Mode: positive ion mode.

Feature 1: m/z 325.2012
(95.049 48%) C6H7O+
(105.070 44%) C8H9+
(107.086 41%) C8H11+
(115.075 45%) C6H11O2+
(119.086 42%) C9H11+
(133.101 60%) C10H13+
(145.101 43%)
(151.112 69%) C10H15O+
(157.101 49%) C12H13+
(161.096 46%) C11H13O+
(169.101 41%) C13H13+
(173.096 40%) C12H13O+
(175.112 43%) C12H15O+
(197.133 56%) C15H17+
(211.149 63%) C16H19+
(215.143 73%) C15H19O+
(229.159 65%) C16H21O+ (loss of C2H8O4)
(239.144 54%) C17H19O+ (loss of CH10O4)
(257.154 100%) C17H21O2+ (loss of CH8O3)
(275.164 63%) C17H23O3+ (loss of CH6O2)
(307.151 42%)
(325.202 46%) C18H29O5+ precursor
ID: The ion is C18H29O5+. Observed at 330 s.

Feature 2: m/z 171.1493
(83.086 13%) C6H11+ (loss of C3H8N2O)
(89.071 37%) C3H9N2O+ (loss of C6H10)
(100.112 24%) C6H14N+ (loss of C3H5NO)
(111.081 2%) C7H11O+ (loss of C2H8N2)
(171.149 100%) C9H19N2O+ precursor
ID: Likely formula C9H18N2O ([M+H]+, ion C9H19N2O+). Observed at 325 s.
Ranked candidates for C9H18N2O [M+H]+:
- 1-Cyclohexyl-3-ethylurea, CCNC(=O)NC1CCCCC1: 12%
- 2-amino-N-cyclohexylpropanamide, CC(N)C(=O)NC1CCCCC1: 7%
- none of these: 81%

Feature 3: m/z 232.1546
(95.086 6%) C7H11+
(97.065 16%) C6H9O+
(101.096 18%) C6H13O+
(113.096 8%) C7H13O+
(129.091 100%) C7H13O2+
(155.107 48%) C9H15O2+ (loss of C2H7NO2)
(157.086 18%) C8H13O3+ (loss of C3H9NO)
(197.117 5%) C11H17O3+ (loss of H2O + NH3)
(215.128 23%) C11H19O4+ (loss of NH3)
ID: The ion is C11H22NO4+. Observed at 350 s.

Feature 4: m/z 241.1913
(81.070 24%) C6H9+
(98.096 100%) C6H12N+
(100.112 4%) C6H14N+
(116.107 4%) C6H14NO+
(139.075 15%) C8H11O2+
(143.118 28%) C7H15N2O+ (loss of C6H10O)
(157.086 7%)
(181.086 26%)
(209.081 8%)
(223.181 75%) C13H23N2O+ (loss of H2O)
(241.191 92%) C13H25N2O2+ precursor
ID: The ion is C13H25N2O2+. Observed at 349 s.

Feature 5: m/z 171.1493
(83.086 11%) C6H11+ (loss of C3H8N2O)
(89.071 70%) C3H9N2O+ (loss of C6H10)
(171.149 100%) C9H19N2O+ precursor
ID: Likely formula C9H18N2O ([M+H]+, ion C9H19N2O+). Observed at 336 s.

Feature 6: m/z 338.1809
(91.075 19%) C4H11O2+
(129.018 100%) C5H5O4+
(147.029 6%) C5H7O5+
(157.013 5%) C6H5O5+
(183.065 7%) C9H11O4+
(185.081 78%) C9H13O4+
(203.092 25%) C9H15O5+
(242.127 4%)
(270.121 4%)
(303.144 21%) C14H23O7+ (loss of H2O + NH3)
ID: Likely formula C14H24O8 ([M+NH4]+, ion C14H28NO8+). Likely class: Carboxylic acids and derivatives. Observed at 341 s.

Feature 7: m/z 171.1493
(83.086 12%) C6H11+ (loss of C3H8N2O)
(89.071 70%) C3H9N2O+ (loss of C6H10)
(111.044 3%)
(154.123 3%) C9H16NO+ (loss of NH3)
(171.149 100%) C9H19N2O+ precursor
ID: The ion is C9H19N2O+. Observed at 348 s.

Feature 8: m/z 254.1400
(124.076 14%) C7H10NO+
(138.055 6%) C7H8NO2+
(162.091 18%) C10H12NO+ (loss of C3H8O3)
(176.107 16%) C11H14NO+ (loss of C2H6O3)
(186.092 4%) C12H12NO+ (loss of CH8O3)
(204.102 9%) C12H14NO2+ (loss of CH6O2)
(222.096 28%)
(222.115 5%)
(236.128 100%) C13H18NO3+ (loss of H2O)
(254.140 32%) C13H20NO4+ precursor
ID: Likely formula C13H19NO4 ([M+H]+, ion C13H20NO4+). Observed at 327 s.

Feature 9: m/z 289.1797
(105.070 11%) C8H9+
(115.076 12%) C6H11O2+
(119.086 12%) C9H11+
(133.101 13%) C10H13+
(139.003 20%)
(143.086 14%) C11H11+
(155.086 10%) C12H11+
(157.013 23%)
(157.101 19%) C12H13+
(161.096 36%) C11H13O+
(169.101 23%) C13H13+
(173.096 11%) C12H13O+
(183.117 11%) C14H15+
(195.117 10%) C15H15+ (loss of C3H10O3)
(197.133 47%) C15H17+ (loss of C3H8O3)
(211.148 55%) C16H19+ (loss of C2H6O3)
(215.143 22%) C15H19O+ (loss of C3H6O2)
(229.159 18%) C16H21O+ (loss of C2H4O2)
(239.144 28%) C17H19O+ (loss of CH6O2)
(257.154 35%) C17H21O2+ (loss of CH4O)
(271.169 16%) C18H23O2+ (loss of H2O)
(289.179 100%) C18H25O3+ precursor
ID: The ion is C18H25O3+. Observed at 340 s.

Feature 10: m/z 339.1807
(105.070 11%) C8H9+
(121.065 10%) C8H9O+
(143.086 13%) C11H11+
(157.101 12%) C12H13+
(161.096 15%) C11H13O+
(183.117 15%) C14H15+
(189.091 12%) C12H13O2+
(197.133 23%) C15H17+
(199.148 10%) C15H19+
(201.091 12%)
(207.117 11%) C16H15+
(209.133 16%) C16H17+
(215.143 11%) C15H19O+
(225.128 29%) C16H17O+
(227.143 16%) C16H19O+
(243.138 45%) C16H19O2+ (loss of C2H8O4)
(253.122 40%) C17H17O2+ (loss of CH10O4)
(261.148 13%) C16H21O3+ (loss of C2H6O3)
(271.133 100%) C17H19O3+ (loss of CH8O3)
(289.143 51%) C17H21O4+ (loss of CH6O2)
(307.154 13%) C17H23O5+ (loss of CH4O)
(321.170 13%) C18H25O5+ (loss of H2O)
ID: The ion is C18H27O6+. Observed at 324 s.

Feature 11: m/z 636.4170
(81.070 7%) C6H9+
(87.044 14%) C4H7O2+
(89.060 100%) C4H9O2+
(99.081 15%) C6H11O+
(113.096 4%) C7H13O+
(131.070 5%) C6H11O3+
(133.086 99%) C6H13O3+
(143.107 11%) C8H15O2+
(177.112 20%) C8H17O4+
(231.159 12%) C12H23O4+
(329.147 22%) C15H23NO7+•
(330.151 18%)
(619.390 8%) C28H59O14+ (loss of NH3)
ID: The ion is C28H62NO14+. Observed at 334 s.

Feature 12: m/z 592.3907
(81.070 8%) C6H9+
(87.044 16%) C4H7O2+
(89.060 100%) C4H9O2+
(99.080 18%) C6H11O+
(133.086 92%) C6H13O3+
(143.107 10%) C8H15O2+
(177.112 21%) C8H17O4+
(231.159 13%) C12H23O4+
(575.364 15%) C26H55O13+ (loss of NH3)
ID: Likely formula C26H54O13 ([M+NH4]+, ion C26H58NO13+). Likely class: Organooxygen compounds. Observed at 327 s.
Ranked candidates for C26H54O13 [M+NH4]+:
- CCOCCOCCOCCOCCOCCOCCOCCOCCOCCOCCOCCOCCO: 16%
- OCCOCCOCCOCCOCCOCCCCOCCOCCOCCOCCOCCOCCO: 9%
- none of these: 75%

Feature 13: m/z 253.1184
(133.076 3%) C8H9N2+
(134.084 1%)
(147.055 2%) C8H7N2O+
(161.071 29%) C9H9N2O+ (loss of C3H8O3)
(189.066 5%) C10H9N2O2+ (loss of C2H8O2)
(193.098 9%) C10H13N2O2+ (loss of C2H4O2)
(194.105 8%) C10H14N2O2+•
(221.093 19%) C11H13N2O3+ (loss of CH4O)
(253.118 100%) C12H17N2O4+ precursor
ID: Likely formula C12H16N2O4 ([M+H]+, ion C12H17N2O4+). Observed at 339 s.
Ranked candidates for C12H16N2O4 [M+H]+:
- methyl 3-[5-(3-methoxy-3-oxopropyl)pyrazin-2-yl]propanoate, COC(=O)CCc1cnc(CCC(=O)OC)cn1: 11%
- none of these: 89%

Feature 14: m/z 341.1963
(81.070 52%) C6H9+
(93.070 51%) C7H9+
(95.086 57%) C7H11+
(104.071 66%)
(105.070 61%) C8H9+
(109.065 49%) C7H9O+
(119.086 50%) C9H11+
(131.086 58%)
(145.101 53%)
(147.117 44%) C11H15+
(149.096 96%) C10H13O+
(157.101 77%) C12H13+
(171.117 48%) C13H15+
(183.117 43%) C14H15+
(185.132 57%) C14H17+
(195.117 66%) C15H15+
(209.133 88%) C16H17+
(210.076 46%)
(213.128 49%) C15H17O+
(227.143 100%) C16H19O+
(255.138 67%) C17H19O2+ (loss of CH10O4)
(259.170 46%) C17H23O2+ (loss of CH6O4)
ID: Likely formula C18H28O6 ([M+H]+, ion C18H29O6+). Observed at 344 s.

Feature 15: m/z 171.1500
(83.086 12%) C6H11+ (loss of C3H8N2O)
(89.071 71%) C3H9N2O+ (loss of C6H10)
(111.008 4%)
(111.044 13%)
(139.003 8%)
(153.091 6%)
(171.149 100%) C9H19N2O+ precursor
ID: Likely formula C9H18N2O ([M+H]+, ion C9H19N2O+). Observed at 342 s.
Ranked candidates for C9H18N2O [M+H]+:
- 2-amino-N-cyclohexylpropanamide, CC(N)C(=O)NC1CCCCC1: 7%
- 3-amino-N-cyclohexylpropanamide, NCCC(=O)NC1CCCCC1: 5%
- 3-(cyclohexylamino)propanamide, NC(=O)CCNC1CCCCC1: 4%
- none of these: 84%

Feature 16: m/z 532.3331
(81.070 25%) C6H9+
(87.044 16%) C4H7O2+
(89.060 100%) C4H9O2+
(99.081 27%) C6H11O+
(113.096 10%) C7H13O+
(117.055 36%) C5H9O3+
(133.086 93%) C6H13O3+
(143.107 23%) C8H15O2+
(171.102 16%) C9H15O3+
(177.112 18%) C8H17O4+
(187.133 9%) C10H19O3+
(231.160 8%) C12H23O4+
(447.348 4%)
(515.307 11%) C23H47O12+ (loss of NH3)
ID: Likely formula C23H46O12 ([M+NH4]+, ion C23H50NO12+). Observed at 360 s.

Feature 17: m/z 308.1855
(105.070 8%) C8H9+
(131.086 11%)
(143.086 18%) C11H11+
(145.101 12%)
(157.101 22%) C12H13+
(159.065 10%)
(169.101 6%) C13H13+
(183.117 9%) C14H15+
(185.096 11%)
(185.132 19%) C14H17+
(199.112 7%) C14H15O+
(199.148 39%) C15H19+
(209.133 18%) C16H17+ (loss of CH9NO4)
(213.091 7%)
(213.127 6%) C15H17O+ (loss of C2H9NO3)
(217.159 16%) C15H21O+ (loss of C2H5NO3)
(227.143 43%) C16H19O+ (loss of CH7NO3)
(237.127 7%) C17H17O+ (loss of H9NO3)
(245.154 26%) C16H21O2+ (loss of CH5NO2)
(255.138 18%) C17H19O2+ (loss of 2 H2O + NH3)
(273.148 21%) C17H21O3+ (loss of H2O + NH3)
(291.159 100%) C17H23O4+ (loss of NH3)
ID: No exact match. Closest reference: Ambrosic acid, C=C(C(=O)O)C1CC2(C)C(=O)CCC23OC1CC3C ([M+NH4]+ 282.1700), shifted by +26.0157 (+C2H2). 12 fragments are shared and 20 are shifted. That gives C17H22O4 ([M+NH4]+). Probably C2H2 more (two carbons and a double bond); the site is not known. The link is tentative. Observed at 358 s.

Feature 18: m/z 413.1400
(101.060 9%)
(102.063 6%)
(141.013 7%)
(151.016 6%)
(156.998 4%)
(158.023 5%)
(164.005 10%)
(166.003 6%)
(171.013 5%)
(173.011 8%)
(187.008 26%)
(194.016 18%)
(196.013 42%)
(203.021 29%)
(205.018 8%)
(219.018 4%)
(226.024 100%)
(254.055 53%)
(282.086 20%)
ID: No confident match or formula. Observed at 341 s.

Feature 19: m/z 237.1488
(93.070 11%) C7H9+
(107.086 17%) C8H11+
(119.086 12%) C9H11+
(121.101 10%) C9H13+
(131.086 22%)
(133.101 10%) C10H13+
(135.081 15%) C9H11O+
(145.101 19%)
(149.096 16%) C10H13O+ (loss of C4H8O2)
(155.081 11%)
(159.081 12%) C11H11O+ (loss of C3H10O2)
(159.117 16%) C12H15+ (loss of C2H6O3)
(163.075 11%) C10H11O2+ (loss of C4H10O)
(173.133 48%) C13H17+ (loss of CH2O2 + H2O)
(177.091 22%) C11H13O2+ (loss of C3H8O)
(177.128 83%) C12H17O+ (loss of C2H4O2)
(191.107 10%) C12H15O2+ (loss of C2H6O)
(191.143 44%) C13H19O+ (loss of CH2O2)
(205.085 11%)
(219.102 9%)
(219.138 97%) C14H19O2+ (loss of H2O)
(237.148 100%) C14H21O3+ precursor
ID: The ion is C14H21O3+. Observed at 355 s.

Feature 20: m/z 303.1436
(129.018 100%) C5H5O4+
(139.003 12%)
(147.029 6%) C5H7O5+
(157.013 21%) C6H5O5+
(183.065 12%) C9H11O4+
(185.081 48%) C9H13O4+
(203.091 9%) C9H15O5+
(247.097 6%)
ID: The ion is C14H23O7+. Likely class: Carboxylic acids and derivatives. Observed at 338 s.

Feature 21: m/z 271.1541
(105.070 25%) C8H9+
(107.086 23%) C8H11+
(119.086 60%) C9H11+
(133.101 43%) C10H13+
(135.080 19%) C9H11O+
(137.096 41%) C9H13O+
(147.081 42%) C10H11O+
(151.075 29%) C9H11O2+
(161.096 64%) C11H13O+
(165.091 100%) C10H13O2+
(169.050 26%) C8H9O4+
(175.112 21%) C12H15O+ (loss of C2H8O4)
(179.071 32%)
(179.107 54%) C11H15O2+ (loss of C3H8O3)
(189.091 32%) C12H13O2+ (loss of C2H10O3)
(193.086 29%) C11H13O3+ (loss of C3H10O2)
(193.122 50%) C12H17O2+ (loss of C2H6O3)
(197.117 20%) C11H17O3+ (loss of C3H6O2)
(207.102 60%) C12H15O3+ (loss of C2H8O2)
(221.117 47%) C13H17O3+ (loss of CH6O2)
(239.092 34%)
(239.128 55%) C13H19O4+ (loss of CH4O)
ID: Likely formula C14H22O5 ([M+H]+, ion C14H23O5+). Observed at 356 s.

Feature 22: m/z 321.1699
(129.018 100%) C5H5O4+
(139.003 12%)
(147.029 11%) C5H7O5+
(157.013 22%) C6H5O5+
(185.081 43%) C9H13O4+
(203.091 9%) C9H15O5+
(211.112 5%) C15H15O+
(225.128 5%) C16H17O+ (loss of C2H8O4)
(243.138 5%) C16H19O2+ (loss of C2H6O3)
(321.170 5%) C18H25O5+ precursor
ID: The ion is C18H25O5+. Observed at 344 s.

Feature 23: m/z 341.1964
(81.070 24%) C6H9+
(93.070 25%) C7H9+
(95.086 26%) C7H11+
(105.070 36%) C8H9+
(119.086 27%) C9H11+
(131.086 26%)
(145.101 30%)
(147.117 100%) C11H15+
(149.096 41%) C10H13O+
(157.101 69%) C12H13+
(161.132 52%) C12H17+
(171.117 36%) C13H15+
(183.117 27%) C14H15+
(185.132 29%) C14H17+
(189.127 30%) C13H17O+
(195.117 49%) C15H15+
(209.133 51%) C16H17+
(213.127 28%) C15H17O+
(221.154 32%) C14H21O2+
(227.143 50%) C16H19O+
(231.138 33%) C15H19O2+
(255.138 32%) C17H19O2+ (loss of CH10O4)
ID: The ion is C18H29O6+. Observed at 351 s.

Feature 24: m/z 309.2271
(105.070 11%) C8H9+
(109.065 10%) C7H9O+
(115.076 9%) C6H11O2+
(117.091 100%) C6H13O2+
(119.086 11%) C9H11+
(133.101 16%) C10H13+
(145.101 10%)
(157.101 10%) C12H13+
(159.117 10%) C12H15+
(161.096 14%) C11H13O+
(171.117 10%)
(175.133 18%) C9H19O3+
(189.091 10%)
(203.107 13%)
(213.128 13%)
(217.123 10%)
(231.102 10%)
(231.137 10%)
(245.117 9%)
(273.148 11%)
(291.124 12%)
(291.159 16%)
ID: Likely formula C15H32O6 ([M+H]+, ion C15H33O6+). Observed at 331 s.

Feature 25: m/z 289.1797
(101.060 49%) C5H9O2+
(105.070 45%) C8H9+
(111.044 40%) C6H7O2+
(119.086 60%) C9H11+
(131.086 39%)
(133.101 57%) C10H13+
(143.086 50%) C11H11+
(145.101 44%)
(147.081 39%) C10H11O+
(157.102 45%) C12H13+
(161.096 100%) C11H13O+
(169.101 50%) C13H13+
(179.107 42%) C11H15O2+
(189.091 44%) C12H13O2+
(197.133 76%) C15H17+ (loss of C3H8O3)
(207.101 44%) C12H15O3+ (loss of C6H10)
(211.149 74%) C16H19+ (loss of C2H6O3)
(229.159 43%) C16H21O+ (loss of C2H4O2)
(239.146 43%)
(257.154 48%) C17H21O2+ (loss of CH4O)
(271.170 56%) C18H23O2+ (loss of H2O)
(289.181 83%) C18H25O3+ precursor
ID: The ion is C18H25O3+. Observed at 361 s.

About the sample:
Source given for the study: environmental samples
Mass spectrometer: Q Exactive
Material: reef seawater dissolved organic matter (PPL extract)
Extract: solid-phase extraction (PPL)
Setting: coral reef, Moorea
Project: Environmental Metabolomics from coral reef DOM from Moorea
